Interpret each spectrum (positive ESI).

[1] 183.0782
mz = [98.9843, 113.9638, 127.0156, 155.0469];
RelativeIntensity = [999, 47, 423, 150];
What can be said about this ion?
Best structure, with high confidence: Triethyl phosphate, CCOP(=O)(OCC)OCC (C6H15O4P, [M+H]+). Likely class: Organic phosphoric acids and derivatives. RT 330 s.
Peaks: 98.9843 H4O4P+ (loss of C6H12) | 127.0156 C2H8O4P+ (loss of C4H8) | 155.0469 C4H12O4P+ (loss of C2H4)
Structure candidates for C6H15O4P [M+H]+, most likely first: Triethyl phosphate, CCOP(=O)(OCC)OCC, p=98% | something else, p=2%

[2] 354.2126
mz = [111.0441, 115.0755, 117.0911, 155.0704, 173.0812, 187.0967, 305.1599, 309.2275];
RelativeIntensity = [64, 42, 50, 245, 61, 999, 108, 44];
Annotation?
Likely formula C15H28O8 ([M+NH4]+, ion C15H32NO8+). RT 331 s.
Peaks: 111.0441 C6H7O2+ | 115.0755 C6H11O2+ | 117.0911 C6H13O2+ | 155.0704 C8H11O3+ (loss of C7H21NO5) | 173.0812 C8H13O4+ (loss of C7H19NO4) | 187.0967 C9H15O4+ (loss of C6H17NO4) | 305.1599 C14H25O7+ (loss of CH7NO)
Structure candidates for C15H28O8 [M+NH4]+, most likely first: COC(=O)CCCCC(=O)OCCOCCOCCOCCO (in silico), p=7% | O=C(O)CCCCCC(=O)OCCOCCOCCOCCO (in silico), p=4% | something else, p=89%

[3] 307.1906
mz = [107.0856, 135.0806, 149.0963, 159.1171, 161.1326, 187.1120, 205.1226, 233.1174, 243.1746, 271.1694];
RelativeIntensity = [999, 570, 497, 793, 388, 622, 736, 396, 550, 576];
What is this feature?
Ion formula C18H27O4+; adduct and structure open. RT 332 s.
Peaks: 107.0856 C8H11+ | 135.0806 C9H11O+ (loss of C9H16O3) | 149.0963 C10H13O+ (loss of C8H14O3) | 159.1171 C12H15+ (loss of C6H12O4) | 161.1326 C12H17+ (loss of C6H10O4) | 187.1120 C13H15O+ (loss of C5H12O3) | 205.1226 C13H17O2+ (loss of C5H10O2) | 233.1174 C14H17O3+ (loss of C4H10O) | 243.1746 C17H23O+ (loss of CH2O2 + H2O) | 271.1694 C18H23O2+ (loss of 2 H2O)

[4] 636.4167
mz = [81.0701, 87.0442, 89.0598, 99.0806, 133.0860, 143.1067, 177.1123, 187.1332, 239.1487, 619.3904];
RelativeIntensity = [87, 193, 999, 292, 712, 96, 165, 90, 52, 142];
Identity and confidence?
Likely formula C28H58O14 ([M+NH4]+, ion C28H62NO14+). RT 334 s.
Peaks: 81.0701 C6H9+ | 87.0442 C4H7O2+ | 89.0598 C4H9O2+ | 99.0806 C6H11O+ | 133.0860 C6H13O3+ | 143.1067 C8H15O2+ | 177.1123 C8H17O4+ | 187.1332 C10H19O3+ | 239.1487 C10H23O6+ | 619.3904 C28H59O14+ (loss of NH3)

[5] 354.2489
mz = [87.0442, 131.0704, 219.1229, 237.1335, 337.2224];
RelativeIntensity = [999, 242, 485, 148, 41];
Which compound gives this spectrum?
Likely formula C16H32O7 ([M+NH4]+, ion C16H36NO7+). RT 338 s.
Peaks: 87.0442 C4H7O2+ | 131.0704 C6H11O3+ | 237.1335 C10H21O6+ (loss of C6H15NO) | 337.2224 C16H33O7+ (loss of NH3)

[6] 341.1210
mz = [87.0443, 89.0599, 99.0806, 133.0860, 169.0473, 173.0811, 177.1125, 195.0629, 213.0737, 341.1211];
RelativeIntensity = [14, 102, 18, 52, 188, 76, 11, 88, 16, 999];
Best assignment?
Likely formula C14H22O8 ([M+Na]+, ion C14H22NaO8+). RT 338 s.
Peaks: 87.0443 C4H7O2+ | 89.0599 C4H9O2+ | 99.0806 C6H11O+ | 133.0860 C6H13O3+ | 169.0473 C6H10NaO4+ (loss of C8H12O4) | 173.0811 C8H13O4+ (loss of C6H9NaO4) | 177.1125 C8H17O4+ (loss of C6H5NaO4) | 195.0629 C8H12NaO4+ (loss of C6H10O4) | 213.0737 C8H14NaO5+ (loss of C6H8O3) | 341.1211 C14H22NaO8+ precursor
Structure candidates for C14H22O8 [M+Na]+, most likely first: 6-[2-(5-carboxypentanoyloxy)ethoxy]-6-oxohexanoic acid, O=C(O)CCCCC(=O)OCCOC(=O)CCCCC(=O)O, p=39% | something else, p=61%

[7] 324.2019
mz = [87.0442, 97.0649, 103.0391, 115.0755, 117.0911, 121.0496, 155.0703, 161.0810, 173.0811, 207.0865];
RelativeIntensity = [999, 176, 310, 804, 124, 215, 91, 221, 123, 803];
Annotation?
Likely formula C14H26O7 ([M+NH4]+, ion C14H30NO7+). RT 338 s.
Peaks: 87.0442 C4H7O2+ | 97.0649 C6H9O+ | 103.0391 C4H7O3+ | 115.0755 C6H11O2+ | 117.0911 C6H13O2+ | 121.0496 C4H9O4+ | 155.0703 C8H11O3+ (loss of C6H19NO4) | 161.0810 C7H13O4+ (loss of C7H17NO3) | 173.0811 C8H13O4+ (loss of C6H17NO3) | 207.0865 C8H15O6+ (loss of C6H15NO)

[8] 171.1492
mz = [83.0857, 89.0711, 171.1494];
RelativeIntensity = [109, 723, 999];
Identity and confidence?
Likely formula C9H18N2O ([M+H]+, ion C9H19N2O+). RT 339 s.
Peaks: 83.0857 C6H11+ (loss of C3H8N2O) | 89.0711 C3H9N2O+ (loss of C6H10) | 171.1494 C9H19N2O+ precursor
Structure candidates for C9H18N2O [M+H]+, most likely first: 2-amino-N-cyclohexylpropanamide, CC(N)C(=O)NC1CCCCC1, p=8% | 2-(methylamino)-N-(1-methylcyclopentyl)acetamide, CNCC(=O)NC1(C)CCCC1, p=4% | 1-Cyclohexyl-3-ethylurea, CCNC(=O)NC1CCCCC1, p=4% | something else, p=84%

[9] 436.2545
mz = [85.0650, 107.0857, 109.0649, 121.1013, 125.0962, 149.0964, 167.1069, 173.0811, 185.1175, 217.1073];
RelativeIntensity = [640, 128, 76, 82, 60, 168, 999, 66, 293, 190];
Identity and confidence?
Likely formula C20H34O9 ([M+NH4]+, ion C20H38NO9+). RT 339 s.
Peaks: 85.0650 C5H9O+ | 107.0857 C8H11+ | 109.0649 C7H9O+ | 121.1013 C9H13+ | 125.0962 C8H13O+ | 149.0964 C10H13O+ | 167.1069 C10H15O2+ | 173.0811 C8H13O4+ | 185.1175 C10H17O3+ | 217.1073 C10H17O5+

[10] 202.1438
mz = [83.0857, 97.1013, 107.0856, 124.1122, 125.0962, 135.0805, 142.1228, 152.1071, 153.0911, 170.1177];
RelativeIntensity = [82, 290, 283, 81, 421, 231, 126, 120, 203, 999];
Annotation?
Ion formula C10H20NO3+; adduct and structure open. RT 340 s.
Peaks: 83.0857 C6H11+ (loss of C4H9NO3) | 97.1013 C7H13+ (loss of C3H7NO3) | 107.0856 C8H11+ (loss of C2H9NO3) | 124.1122 C8H14N+ (loss of C2H6O3) | 125.0962 C8H13O+ (loss of C2H7NO2) | 135.0805 C9H11O+ (loss of CH9NO2) | 142.1228 C8H16NO+ (loss of C2H4O2) | 152.1071 C9H14NO+ (loss of CH6O2) | 153.0911 C9H13O2+ (loss of CH7NO) | 170.1177 C9H16NO2+ (loss of CH4O)

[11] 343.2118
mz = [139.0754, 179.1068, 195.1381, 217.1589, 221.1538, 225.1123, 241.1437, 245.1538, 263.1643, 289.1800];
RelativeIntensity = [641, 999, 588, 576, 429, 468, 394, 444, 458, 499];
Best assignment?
Ion formula C18H31O6+; adduct and structure open. RT 343 s.
Peaks: 139.0754 C8H11O2+ | 179.1068 C11H15O2+ (loss of C7H16O4) | 195.1381 C12H19O2+ (loss of C6H12O4) | 217.1589 C15H21O+ (loss of C3H10O5) | 221.1538 C14H21O2+ (loss of C4H10O4) | 225.1123 C12H17O4+ (loss of C6H14O2) | 241.1437 C13H21O4+ (loss of C5H10O2) | 245.1538 C16H21O2+ (loss of C2H10O4) | 263.1643 C16H23O3+ (loss of C2H8O3) | 289.1800 C18H25O3+ (loss of 3 H2O)

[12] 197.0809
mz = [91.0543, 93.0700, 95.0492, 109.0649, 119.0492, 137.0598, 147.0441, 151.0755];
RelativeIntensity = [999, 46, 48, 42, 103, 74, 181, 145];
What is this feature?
Likely formula C10H12O4 ([M+H]+, ion C10H13O4+). RT 344 s.
Peaks: 91.0543 C7H7+ (loss of C3H6O4) | 93.0700 C7H9+ (loss of C3H4O4) | 95.0492 C6H7O+ (loss of C4H6O3) | 109.0649 C7H9O+ (loss of C3H4O3) | 119.0492 C8H7O+ (loss of C2H6O3) | 137.0598 C8H9O2+ (loss of C2H4O2) | 147.0441 C9H7O2+ (loss of CH6O2) | 151.0755 C9H11O2+ (loss of CH2O2)

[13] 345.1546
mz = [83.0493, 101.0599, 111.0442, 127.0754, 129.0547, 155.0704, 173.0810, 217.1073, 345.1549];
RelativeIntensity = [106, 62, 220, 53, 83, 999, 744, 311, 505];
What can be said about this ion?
Ion formula C16H25O8+; adduct and structure open. RT 345 s.
Peaks: 83.0493 C5H7O+ | 101.0599 C5H9O2+ | 111.0442 C6H7O2+ | 127.0754 C7H11O2+ | 129.0547 C6H9O3+ | 155.0704 C8H11O3+ (loss of C8H14O5) | 173.0810 C8H13O4+ (loss of C8H12O4) | 217.1073 C10H17O5+ (loss of C6H8O3) | 345.1549 C16H25O8+ precursor

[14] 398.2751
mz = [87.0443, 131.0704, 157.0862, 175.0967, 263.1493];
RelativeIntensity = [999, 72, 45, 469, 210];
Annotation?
Likely formula C18H36O8 ([M+NH4]+, ion C18H40NO8+). RT 351 s.
Peaks: 87.0443 C4H7O2+ | 131.0704 C6H11O3+ | 157.0862 C8H13O3+ | 175.0967 C8H15O4+

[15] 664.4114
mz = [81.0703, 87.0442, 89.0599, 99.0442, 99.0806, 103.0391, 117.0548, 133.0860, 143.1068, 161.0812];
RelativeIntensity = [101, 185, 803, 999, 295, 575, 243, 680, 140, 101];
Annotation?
Likely formula C29H58O15 ([M+NH4]+, ion C29H62NO15+). RT 352 s.
Peaks: 81.0703 C6H9+ | 87.0442 C4H7O2+ | 89.0599 C4H9O2+ | 99.0442 C5H7O2+ | 99.0806 C6H11O+ | 103.0391 C4H7O3+ | 117.0548 C5H9O3+ | 133.0860 C6H13O3+ | 143.1068 C8H15O2+ | 161.0812 C7H13O4+

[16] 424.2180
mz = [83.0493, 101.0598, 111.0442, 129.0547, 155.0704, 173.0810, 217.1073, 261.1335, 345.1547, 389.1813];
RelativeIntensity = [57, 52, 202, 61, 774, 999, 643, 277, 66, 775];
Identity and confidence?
Likely formula C18H30O10 ([M+NH4]+, ion C18H34NO10+). Likely class: Carboxylic acids and derivatives. RT 352 s.
Peaks: 83.0493 C5H7O+ | 101.0598 C5H9O2+ | 111.0442 C6H7O2+ | 129.0547 C6H9O3+ | 155.0704 C8H11O3+ | 173.0810 C8H13O4+ | 217.1073 C10H17O5+ | 261.1335 C12H21O6+ (loss of C6H13NO4) | 345.1547 C16H25O8+ (loss of C2H9NO2) | 389.1813 C18H29O9+ (loss of H2O + NH3)
Structure candidates for C18H30O10 [M+NH4]+, most likely first: O=C(O)CCCCC(=O)OCCOCCOCCOC(=O)CCCCC(=O)O, p=30% | O=C(CCCCC(=O)OCCOC(=O)CCCCC(=O)OCCO)OCCO, p=5% | O=C(O)CCCCC(=O)OCCOCCOC(=O)CCCCC(=O)OCCO (in silico), p=3% | something else, p=62%

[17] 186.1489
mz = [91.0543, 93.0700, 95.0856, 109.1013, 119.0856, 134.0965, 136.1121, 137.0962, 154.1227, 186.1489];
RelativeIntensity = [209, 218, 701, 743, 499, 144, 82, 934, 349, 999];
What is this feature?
Ion formula C10H20NO2+; adduct and structure open. RT 353 s.
Peaks: 91.0543 C7H7+ (loss of C3H13NO2) | 93.0700 C7H9+ (loss of C3H11NO2) | 95.0856 C7H11+ (loss of C3H9NO2) | 109.1013 C8H13+ (loss of C2H7NO2) | 119.0856 C9H11+ (loss of CH9NO2) | 134.0965 C9H12N+ (loss of CH8O2) | 136.1121 C9H14N+ (loss of CH6O2) | 137.0962 C9H13O+ (loss of CH7NO) | 154.1227 C9H16NO+ (loss of CH4O) | 186.1489 C10H20NO2+ precursor

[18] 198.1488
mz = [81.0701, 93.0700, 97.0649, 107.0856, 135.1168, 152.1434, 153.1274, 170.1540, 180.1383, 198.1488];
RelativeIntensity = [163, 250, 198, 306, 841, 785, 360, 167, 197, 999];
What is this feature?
Ion formula C11H20NO2+; adduct and structure open. RT 354 s.
Peaks: 81.0701 C6H9+ (loss of C5H11NO2) | 93.0700 C7H9+ (loss of C4H11NO2) | 97.0649 C6H9O+ (loss of C5H11NO) | 107.0856 C8H11+ (loss of C3H9NO2) | 135.1168 C10H15+ (loss of CH5NO2) | 152.1434 C10H18N+ (loss of CH2O2) | 153.1274 C10H17O+ (loss of CH3NO) | 170.1540 C10H20NO+ (loss of CO) | 180.1383 C11H18NO+ (loss of H2O) | 198.1488 C11H20NO2+ precursor

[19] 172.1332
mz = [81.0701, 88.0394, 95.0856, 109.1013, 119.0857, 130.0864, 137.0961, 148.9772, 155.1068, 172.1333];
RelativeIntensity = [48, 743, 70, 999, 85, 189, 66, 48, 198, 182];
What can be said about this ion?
Ion formula C9H18NO2+; adduct and structure open. RT 354 s.
Peaks: 81.0701 C6H9+ (loss of C3H9NO2) | 88.0394 C3H6NO2+ (loss of C6H12) | 95.0856 C7H11+ (loss of C2H7NO2) | 109.1013 C8H13+ (loss of CH5NO2) | 119.0857 C9H11+ (loss of 2 H2O + NH3) | 130.0864 C6H12NO2+ (loss of C3H6) | 137.0961 C9H13O+ (loss of H2O + NH3) | 155.1068 C9H15O2+ (loss of NH3) | 172.1333 C9H18NO2+ precursor

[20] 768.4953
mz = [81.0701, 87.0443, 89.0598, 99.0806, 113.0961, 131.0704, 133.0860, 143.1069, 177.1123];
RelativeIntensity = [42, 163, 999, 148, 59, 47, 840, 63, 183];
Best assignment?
Likely formula C34H70O17 ([M+NH4]+, ion C34H74NO17+). Likely class: Organooxygen compounds. RT 356 s.
Peaks: 81.0701 C6H9+ | 87.0443 C4H7O2+ | 89.0598 C4H9O2+ | 99.0806 C6H11O+ | 113.0961 C7H13O+ | 131.0704 C6H11O3+ | 133.0860 C6H13O3+ | 143.1069 C8H15O2+ | 177.1123 C8H17O4+
Structure candidates for C34H70O17 [M+NH4]+, most likely first: CCC(CO)(COCCOCCOCCOCCOCCOCCOCCO)COCCOCCOCCOCCOCCOCCOCCO (in silico), p=7% | CCC(COCCOCCOCCOCCO)(COCCOCCOCCOCCOCCO)COCCOCCOCCOCCOCCO (in silico), p=4% | something else, p=89%

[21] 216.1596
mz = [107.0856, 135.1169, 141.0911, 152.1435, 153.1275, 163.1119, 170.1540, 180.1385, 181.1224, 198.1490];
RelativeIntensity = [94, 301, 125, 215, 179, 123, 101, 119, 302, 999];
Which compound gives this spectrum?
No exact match. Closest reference: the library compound, CCCC(C)CC(CN)CC(=O)O ([M+H]+ 188.1645), shifted by +27.9949 (+CO). That gives C11H21NO3 ([M+H]+). The scaffold is a hypothesis. RT 356 s.
Peaks: 107.0856 C8H11+ (loss of C3H11NO3) | 135.1169 C10H15+ (loss of CH7NO3) | 152.1435 C10H18N+ (loss of CH2O2 + H2O) | 153.1275 C10H17O+ (loss of CH5NO2) | 163.1119 C11H15O+ (loss of 2 H2O + NH3) | 170.1540 C10H20NO+ (loss of CH2O2) | 180.1385 C11H18NO+ (loss of 2 H2O) | 181.1224 C11H17O2+ (loss of H2O + NH3) | 198.1490 C11H20NO2+ (loss of H2O)

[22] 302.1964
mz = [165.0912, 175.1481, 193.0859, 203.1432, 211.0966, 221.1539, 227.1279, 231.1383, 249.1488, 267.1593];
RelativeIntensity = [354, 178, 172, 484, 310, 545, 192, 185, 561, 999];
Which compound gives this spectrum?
Ion formula C15H28NO5+; adduct and structure open. RT 359 s.
Peaks: 165.0912 C10H13O2+ (loss of C5H15NO3) | 175.1481 C13H19+ (loss of C2H9NO5) | 203.1432 C14H19O+ (loss of CH9NO4) | 221.1539 C14H21O2+ (loss of CH7NO3) | 227.1279 C12H19O4+ (loss of C3H9NO) | 231.1383 C15H19O2+ (loss of H9NO3) | 249.1488 C15H21O3+ (loss of 2 H2O + NH3) | 267.1593 C15H23O4+ (loss of H2O + NH3)

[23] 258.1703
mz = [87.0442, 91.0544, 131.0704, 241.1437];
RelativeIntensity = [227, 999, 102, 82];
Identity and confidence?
Ion formula C13H24NO4+; adduct and structure open. RT 360 s.
Peaks: 87.0442 C4H7O2+ (loss of C9H17NO2) | 91.0544 C7H7+ (loss of C6H17NO4) | 131.0704 C6H11O3+ (loss of C7H13NO) | 241.1437 C13H21O4+ (loss of NH3)

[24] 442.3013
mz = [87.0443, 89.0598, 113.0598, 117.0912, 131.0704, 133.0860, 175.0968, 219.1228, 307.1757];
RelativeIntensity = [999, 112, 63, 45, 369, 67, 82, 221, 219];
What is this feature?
Likely formula C20H40O9 ([M+NH4]+, ion C20H44NO9+). RT 362 s.
Peaks: 87.0443 C4H7O2+ | 89.0598 C4H9O2+ | 113.0598 C6H9O2+ | 117.0912 C6H13O2+ | 131.0704 C6H11O3+ | 133.0860 C6H13O3+ | 175.0968 C8H15O4+ | 219.1228 C10H19O5+

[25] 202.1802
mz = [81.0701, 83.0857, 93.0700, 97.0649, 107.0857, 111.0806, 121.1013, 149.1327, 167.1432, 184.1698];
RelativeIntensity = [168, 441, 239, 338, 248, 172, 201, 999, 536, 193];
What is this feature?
Ion formula C11H24NO2+; adduct and structure open. RT 362 s.
Peaks: 81.0701 C6H9+ (loss of C5H15NO2) | 83.0857 C6H11+ (loss of C5H13NO2) | 93.0700 C7H9+ (loss of C4H15NO2) | 97.0649 C6H9O+ (loss of C5H15NO) | 107.0857 C8H11+ (loss of C3H13NO2) | 111.0806 C7H11O+ (loss of C4H13NO) | 121.1013 C9H13+ (loss of C2H11NO2) | 149.1327 C11H17+ (loss of 2 H2O + NH3) | 167.1432 C11H19O+ (loss of H2O + NH3) | 184.1698 C11H22NO+ (loss of H2O)

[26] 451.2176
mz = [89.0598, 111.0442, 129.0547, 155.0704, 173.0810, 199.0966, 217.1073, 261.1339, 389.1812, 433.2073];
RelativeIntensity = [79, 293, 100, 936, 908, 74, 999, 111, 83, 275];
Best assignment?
Likely formula C20H34O11 ([M+H]+, ion C20H35O11+). Likely class: Carboxylic acids and derivatives. RT 363 s.
Peaks: 89.0598 C4H9O2+ | 111.0442 C6H7O2+ | 129.0547 C6H9O3+ | 155.0704 C8H11O3+ | 173.0810 C8H13O4+ | 199.0966 C10H15O4+ | 217.1073 C10H17O5+ | 261.1339 C12H21O6+ (loss of C8H14O5) | 389.1812 C18H29O9+ (loss of C2H6O2) | 433.2073 C20H33O10+ (loss of H2O)
Structure candidates for C20H34O11 [M+H]+, most likely first: O=C(O)CCCCC(=O)OCCOCCOC(=O)CCCCC(=O)OCCOCCO (in silico), p=8% | O=C(CCCCC(=O)OCCOCCOC(=O)CCCCC(=O)OCCO)OCCO (in silico), p=6% | something else, p=86%

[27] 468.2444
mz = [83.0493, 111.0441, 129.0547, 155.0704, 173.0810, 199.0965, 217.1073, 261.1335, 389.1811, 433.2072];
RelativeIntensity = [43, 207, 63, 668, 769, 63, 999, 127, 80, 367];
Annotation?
Likely formula C20H34O11 ([M+NH4]+, ion C20H38NO11+). RT 364 s.
Peaks: 83.0493 C5H7O+ | 111.0441 C6H7O2+ | 129.0547 C6H9O3+ | 155.0704 C8H11O3+ | 173.0810 C8H13O4+ | 199.0965 C10H15O4+ | 217.1073 C10H17O5+ | 261.1335 C12H21O6+ | 389.1811 C18H29O9+ (loss of C2H9NO2) | 433.2072 C20H33O10+ (loss of H2O + NH3)
Structure candidates for C20H34O11 [M+NH4]+, most likely first: O=C(O)CCCCC(=O)OCCOCCOCCOCCOC(=O)CCCCC(=O)O, p=7% | O=C(CCCCC(=O)OCCOCCOC(=O)CCCCC(=O)OCCO)OCCO (in silico), p=5% | something else, p=88%

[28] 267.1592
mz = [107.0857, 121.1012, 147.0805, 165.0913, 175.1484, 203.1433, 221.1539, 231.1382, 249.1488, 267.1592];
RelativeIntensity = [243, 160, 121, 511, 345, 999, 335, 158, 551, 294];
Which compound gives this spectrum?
Ion formula C15H23O4+; adduct and structure open. Likely class: Prenol lipids. RT 367 s.
Peaks: 107.0857 C8H11+ (loss of C7H12O4) | 121.1012 C9H13+ (loss of C6H10O4) | 147.0805 C10H11O+ (loss of C5H12O3) | 165.0913 C10H13O2+ (loss of C5H10O2) | 175.1484 C13H19+ (loss of C2H4O4) | 203.1433 C14H19O+ (loss of CH2O2 + H2O) | 221.1539 C14H21O2+ (loss of CH2O2) | 231.1382 C15H19O2+ (loss of 2 H2O) | 249.1488 C15H21O3+ (loss of H2O) | 267.1592 C15H23O4+ precursor

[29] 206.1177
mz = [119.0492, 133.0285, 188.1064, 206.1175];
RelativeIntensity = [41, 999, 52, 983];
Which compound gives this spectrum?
Ion formula C12H16NO2+; adduct and structure open. Likely class: Benzene and substituted derivatives. RT 368 s.
Peaks: 119.0492 C8H7O+ (loss of C4H9NO) | 133.0285 C8H5O2+ (loss of C4H11N) | 188.1064 C12H14NO+ (loss of H2O) | 206.1175 C12H16NO2+ precursor

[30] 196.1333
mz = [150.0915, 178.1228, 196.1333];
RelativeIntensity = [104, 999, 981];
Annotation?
Ion formula C11H18NO2+; adduct and structure open. RT 368 s.
Peaks: 150.0915 C9H12NO+ (loss of C2H6O) | 178.1228 C11H16NO+ (loss of H2O) | 196.1333 C11H18NO2+ precursor

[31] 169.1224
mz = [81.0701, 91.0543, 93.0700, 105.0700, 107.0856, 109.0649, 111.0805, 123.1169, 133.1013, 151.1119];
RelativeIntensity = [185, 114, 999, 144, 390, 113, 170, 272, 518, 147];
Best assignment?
Likely formula C10H16O2 ([M+H]+, ion C10H17O2+). RT 369 s.
Peaks: 81.0701 C6H9+ (loss of C4H8O2) | 91.0543 C7H7+ (loss of C3H10O2) | 93.0700 C7H9+ (loss of C3H8O2) | 105.0700 C8H9+ (loss of C2H8O2) | 107.0856 C8H11+ (loss of C2H6O2) | 109.0649 C7H9O+ (loss of C3H8O) | 111.0805 C7H11O+ (loss of C3H6O) | 123.1169 C9H15+ (loss of CH2O2) | 133.1013 C10H13+ (loss of 2 H2O) | 151.1119 C10H15O+ (loss of H2O)

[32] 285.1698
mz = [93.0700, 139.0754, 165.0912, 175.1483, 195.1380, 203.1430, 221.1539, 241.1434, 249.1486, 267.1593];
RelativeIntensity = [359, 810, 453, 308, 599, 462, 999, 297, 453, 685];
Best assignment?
Ion formula C15H25O5+; adduct and structure open. RT 370 s.
Peaks: 93.0700 C7H9+ (loss of C8H16O5) | 139.0754 C8H11O2+ (loss of C7H14O3) | 165.0912 C10H13O2+ (loss of C5H12O3) | 175.1483 C13H19+ (loss of C2H6O5) | 195.1380 C12H19O2+ (loss of C3H6O3) | 203.1430 C14H19O+ (loss of CH6O4) | 221.1539 C14H21O2+ (loss of CH2O2 + H2O) | 241.1434 C13H21O4+ (loss of C2H4O) | 249.1486 C15H21O3+ (loss of 2 H2O) | 267.1593 C15H23O4+ (loss of H2O)

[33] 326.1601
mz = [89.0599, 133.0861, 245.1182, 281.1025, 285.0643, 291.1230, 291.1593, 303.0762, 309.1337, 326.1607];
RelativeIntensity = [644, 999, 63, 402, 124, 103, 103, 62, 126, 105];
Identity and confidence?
Ion formula C16H24NO6+; adduct and structure open. RT 373 s.
Peaks: 89.0599 C4H9O2+ | 133.0861 C6H13O3+ (loss of C10H11NO3) | 245.1182 C15H17O3+ (loss of CH7NO3) | 281.1025 C14H17O6+ (loss of C2H7N) | 291.1230 C16H19O5+ (loss of H2O + NH3) | 309.1337 C16H21O6+ (loss of NH3) | 326.1607 C16H24NO6+ precursor

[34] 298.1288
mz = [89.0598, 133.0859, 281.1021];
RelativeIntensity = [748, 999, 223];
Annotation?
Likely formula C14H16O6 ([M+NH4]+, ion C14H20NO6+). RT 373 s.
Peaks: 89.0598 C4H9O2+ | 133.0859 C6H13O3+ (loss of C8H7NO3) | 281.1021 C14H17O6+ (loss of NH3)
Structure candidates for C14H16O6 [M+NH4]+, most likely first: O=C1OCCOCCOCCOC(=O)c2ccccc21 (in silico), p=13% | O=C1OCCOCCOCCOC(=O)c2cccc1c2, p=8% | O=C1OCCOCCOCCOC(=O)c2ccc1cc2, p=4% | something else, p=75%

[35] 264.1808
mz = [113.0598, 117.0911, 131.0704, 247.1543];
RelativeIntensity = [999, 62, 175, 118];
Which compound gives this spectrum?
Likely formula C12H22O5 ([M+NH4]+, ion C12H26NO5+). RT 374 s.
Peaks: 113.0598 C6H9O2+ (loss of C6H17NO3) | 117.0911 C6H13O2+ (loss of C6H13NO3) | 131.0704 C6H11O3+ (loss of C6H15NO2) | 247.1543 C12H23O5+ (loss of NH3)

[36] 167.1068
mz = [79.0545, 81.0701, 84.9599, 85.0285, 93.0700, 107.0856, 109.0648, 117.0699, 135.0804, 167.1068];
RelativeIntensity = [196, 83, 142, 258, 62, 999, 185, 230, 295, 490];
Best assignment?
Likely formula C10H14O2 ([M+H]+, ion C10H15O2+). RT 375 s.
Peaks: 79.0545 C6H7+ (loss of C4H8O2) | 81.0701 C6H9+ (loss of C4H6O2) | 85.0285 C4H5O2+ (loss of C6H10) | 93.0700 C7H9+ (loss of C3H6O2) | 107.0856 C8H11+ (loss of C2H4O2) | 109.0648 C7H9O+ (loss of C3H6O) | 117.0699 C9H9+ (loss of CH6O2) | 135.0804 C9H11O+ (loss of CH4O) | 167.1068 C10H15O2+ precursor
Structure candidates for C10H14O2 [M+H]+, most likely first: methyl 3-cyclohexylprop-2-ynoate, COC(=O)C#CC1CCCCC1, p=7% | 3-methoxy-3a,4,5,6,7,7a-hexahydroinden-1-one, COC1=CC(=O)C2CCCCC12, p=6% | something else, p=87%

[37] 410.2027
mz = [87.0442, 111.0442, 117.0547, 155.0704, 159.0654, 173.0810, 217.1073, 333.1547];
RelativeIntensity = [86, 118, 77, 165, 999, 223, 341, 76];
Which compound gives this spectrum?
Likely formula C17H28O10 ([M+NH4]+, ion C17H32NO10+). RT 377 s.
Peaks: 87.0442 C4H7O2+ | 111.0442 C6H7O2+ | 117.0547 C5H9O3+ | 155.0704 C8H11O3+ | 159.0654 C7H11O4+ | 173.0810 C8H13O4+ | 217.1073 C10H17O5+ (loss of C7H15NO5) | 333.1547 C15H25O8+ (loss of C2H7NO2)

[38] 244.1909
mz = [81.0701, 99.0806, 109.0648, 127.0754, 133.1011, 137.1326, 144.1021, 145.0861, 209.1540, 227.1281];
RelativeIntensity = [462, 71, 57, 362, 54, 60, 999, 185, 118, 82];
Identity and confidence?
Ion formula C13H26NO3+; adduct and structure open. RT 379 s.
Peaks: 81.0701 C6H9+ (loss of C7H17NO3) | 99.0806 C6H11O+ (loss of C7H15NO2) | 109.0648 C7H9O+ (loss of C6H17NO2) | 127.0754 C7H11O2+ (loss of C6H15NO) | 133.1011 C10H13+ (loss of C3H13NO3) | 137.1326 C10H17+ (loss of C3H9NO3) | 145.0861 C7H13O3+ (loss of C6H13N) | 209.1540 C13H21O2+ (loss of H2O + NH3)

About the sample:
Source given for the study: environmental samples
MS platform: Q Exactive
Study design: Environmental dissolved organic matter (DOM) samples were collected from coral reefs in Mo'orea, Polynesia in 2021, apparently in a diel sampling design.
Setting: coral reef
Material: reef water dissolved organic matter
Data set: Moorea2021 Diel PearlJam Recharge
Keywords: Coral reefs, DOM
MassIVE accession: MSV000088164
